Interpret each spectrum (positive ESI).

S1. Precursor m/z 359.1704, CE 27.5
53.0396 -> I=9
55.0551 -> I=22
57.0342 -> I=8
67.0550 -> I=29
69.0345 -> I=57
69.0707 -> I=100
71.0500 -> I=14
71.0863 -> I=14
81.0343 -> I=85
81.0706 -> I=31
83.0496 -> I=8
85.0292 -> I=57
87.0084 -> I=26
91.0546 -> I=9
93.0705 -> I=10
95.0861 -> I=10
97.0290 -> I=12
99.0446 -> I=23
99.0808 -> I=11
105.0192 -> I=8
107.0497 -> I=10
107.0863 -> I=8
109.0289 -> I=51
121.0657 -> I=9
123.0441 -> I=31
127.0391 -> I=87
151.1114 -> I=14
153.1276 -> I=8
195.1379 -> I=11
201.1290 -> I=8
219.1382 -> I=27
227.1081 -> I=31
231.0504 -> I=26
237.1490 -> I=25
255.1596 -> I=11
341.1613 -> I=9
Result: Composition C17H27O8+; not identified further.
Assigned peaks: 53.0396: C4H5+ | 55.0551: C4H7+ | 57.0342: C3H5O+ | 67.0550: C5H7+ | 69.0345: C4H5O+ | 69.0707: C5H9+ | 71.0500: C4H7O+ | 71.0863: C5H11+ | 81.0343: C5H5O+ | 81.0706: C6H9+ | 83.0496: C5H7O+ | 85.0292: C4H5O2+ | 87.0084: C3H3O3+ | 91.0546: C7H7+ | 93.0705: C7H9+ | 95.0861: C7H11+ | 97.0290: C5H5O2+ | 99.0446: C5H7O2+ | 99.0808: C6H11O+ | 105.0192: C3H5O4+ | 107.0497: C7H7O+ | 107.0863: C8H11+ | 109.0289: C6H5O2+ | 121.0657: C8H9O+ | 123.0441: C7H7O2+ | 127.0391: C6H7O3+ | 151.1114: C10H15O+ | 153.1276: C10H17O+ | 195.1379: C12H19O2+ | 219.1382: C14H19O2+ | 227.1081: C15H15O2+ | 231.0504: C9H11O7+ | 237.1490: C14H21O3+ | 255.1596: C14H23O4+ | 341.1613: C17H25O7+

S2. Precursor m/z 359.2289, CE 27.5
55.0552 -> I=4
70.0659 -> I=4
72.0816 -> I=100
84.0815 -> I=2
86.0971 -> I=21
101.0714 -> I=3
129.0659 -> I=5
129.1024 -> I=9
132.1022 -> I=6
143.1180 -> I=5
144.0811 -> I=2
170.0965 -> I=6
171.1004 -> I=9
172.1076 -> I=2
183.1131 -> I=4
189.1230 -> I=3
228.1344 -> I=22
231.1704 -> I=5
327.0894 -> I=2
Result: C16H31N4O5+; most likely C16H30N4O5 as [M+H]+. No structure assigned.
Assigned peaks: 55.0552: C4H7+ | 72.0816: C4H10N+ | 86.0971: C5H12N+ | 129.0659: C5H9N2O2+ | 129.1024: C6H13N2O+ | 132.1022: C6H14NO2+ | 143.1180: C7H15N2O+ | 170.0965: C12H12N+ | 228.1344: C10H18N3O3+ | 231.1704: C11H23N2O3+

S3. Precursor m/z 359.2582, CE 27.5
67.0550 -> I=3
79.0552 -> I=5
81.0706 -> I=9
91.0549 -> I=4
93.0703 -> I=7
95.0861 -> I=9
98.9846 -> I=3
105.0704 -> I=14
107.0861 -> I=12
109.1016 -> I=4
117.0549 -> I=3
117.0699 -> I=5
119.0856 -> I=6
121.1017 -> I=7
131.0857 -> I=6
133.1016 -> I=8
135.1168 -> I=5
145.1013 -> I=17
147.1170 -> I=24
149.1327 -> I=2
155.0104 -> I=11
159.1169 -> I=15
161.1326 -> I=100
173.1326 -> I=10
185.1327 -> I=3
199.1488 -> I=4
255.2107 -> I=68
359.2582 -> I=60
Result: Composition C23H35O3+; not identified further.
Assigned peaks: 79.0552: C6H7+ | 81.0706: C6H9+ | 91.0549: C7H7+ | 93.0703: C7H9+ | 95.0861: C7H11+ | 105.0704: C8H9+ | 107.0861: C8H11+ | 117.0699: C9H9+ | 119.0856: C9H11+ | 121.1017: C9H13+ | 131.0857: C10H11+ | 133.1016: C10H13+ | 135.1168: C10H15+ | 145.1013: C11H13+ | 147.1170: C11H15+ | 159.1169: C12H15+ | 161.1326: C12H17+ | 173.1326: C13H17+ | 255.2107: C19H27+ | 359.2582: C23H35O3+ (precursor)

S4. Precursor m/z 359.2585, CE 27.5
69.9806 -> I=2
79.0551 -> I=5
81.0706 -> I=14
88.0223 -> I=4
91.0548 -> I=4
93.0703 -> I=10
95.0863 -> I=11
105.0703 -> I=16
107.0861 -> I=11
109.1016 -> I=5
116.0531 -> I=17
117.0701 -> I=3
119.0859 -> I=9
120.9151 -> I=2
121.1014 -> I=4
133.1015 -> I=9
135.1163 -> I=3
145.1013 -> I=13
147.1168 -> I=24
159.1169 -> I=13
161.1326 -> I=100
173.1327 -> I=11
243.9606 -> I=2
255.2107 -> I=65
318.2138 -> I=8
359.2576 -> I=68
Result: Composition C23H35O3+; not identified further.
Assigned peaks: 79.0551: C6H7+ | 81.0706: C6H9+ | 93.0703: C7H9+ | 95.0863: C7H11+ | 105.0703: C8H9+ | 107.0861: C8H11+ | 109.1016: C8H13+ | 119.0859: C9H11+ | 121.1014: C9H13+ | 133.1015: C10H13+ | 145.1013: C11H13+ | 147.1168: C11H15+ | 159.1169: C12H15+ | 161.1326: C12H17+ | 173.1327: C13H17+ | 255.2107: C19H27+ | 359.2576: C23H35O3+ (precursor)

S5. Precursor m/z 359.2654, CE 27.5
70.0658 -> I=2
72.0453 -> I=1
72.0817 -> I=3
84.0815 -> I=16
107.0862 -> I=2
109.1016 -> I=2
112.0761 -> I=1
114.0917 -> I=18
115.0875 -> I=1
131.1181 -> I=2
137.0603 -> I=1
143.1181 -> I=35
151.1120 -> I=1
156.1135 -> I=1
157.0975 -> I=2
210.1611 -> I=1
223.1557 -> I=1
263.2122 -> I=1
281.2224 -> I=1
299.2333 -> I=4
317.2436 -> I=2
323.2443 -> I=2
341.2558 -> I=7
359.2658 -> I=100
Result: C17H35N4O4+; most likely C17H34N4O4 as [M+H]+. No structure assigned.
Assigned peaks: 70.0658: C4H8N+ | 72.0817: C4H10N+ | 84.0815: C5H10N+ | 107.0862: C8H11+ | 109.1016: C8H13+ | 114.0917: C6H12NO+ | 131.1181: C6H15N2O+ | 143.1181: C7H15N2O+ | 157.0975: C7H13N2O2+ | 299.2333: C16H31N2O3+ | 317.2436: C16H33N2O4+ | 323.2443: C17H31N4O2+ | 341.2558: C17H33N4O3+ | 359.2658: C17H35N4O4+ (precursor)

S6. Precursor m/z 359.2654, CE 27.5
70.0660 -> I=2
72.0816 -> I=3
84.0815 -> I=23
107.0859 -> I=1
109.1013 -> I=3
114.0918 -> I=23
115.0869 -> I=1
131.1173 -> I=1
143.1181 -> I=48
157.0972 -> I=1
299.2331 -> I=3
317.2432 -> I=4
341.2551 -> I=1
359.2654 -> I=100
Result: C17H35N4O4+; most likely C17H34N4O4 as [M+H]+. No structure assigned.
Assigned peaks: 70.0660: C4H8N+ | 72.0816: C4H10N+ | 84.0815: C5H10N+ | 109.1013: C8H13+ | 114.0918: C6H12NO+ | 143.1181: C7H15N2O+ | 299.2331: C16H31N2O3+ | 317.2432: C16H33N2O4+ | 359.2654: C17H35N4O4+ (precursor)

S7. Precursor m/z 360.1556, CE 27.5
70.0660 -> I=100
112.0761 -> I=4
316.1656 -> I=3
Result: C18H22N3O5+; most likely C18H21N3O5 as [M+H]+. No structure assigned.
Assigned peaks: 70.0660: C4H8N+

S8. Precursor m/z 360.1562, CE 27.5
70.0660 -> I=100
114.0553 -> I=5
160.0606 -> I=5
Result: C18H22N3O5+; most likely C18H21N3O5 as [M+H]+. No structure assigned.
Assigned peaks: 70.0660: C4H8N+ | 114.0553: C5H8NO2+ | 160.0606: C6H10NO4+

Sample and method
Species named by the depositors: Selaginella moellendorffii
MS platform: Q Exactive
Dataset: Reference metabolome of Selaginella moellendorffii, several tissues, redundant spectra removed
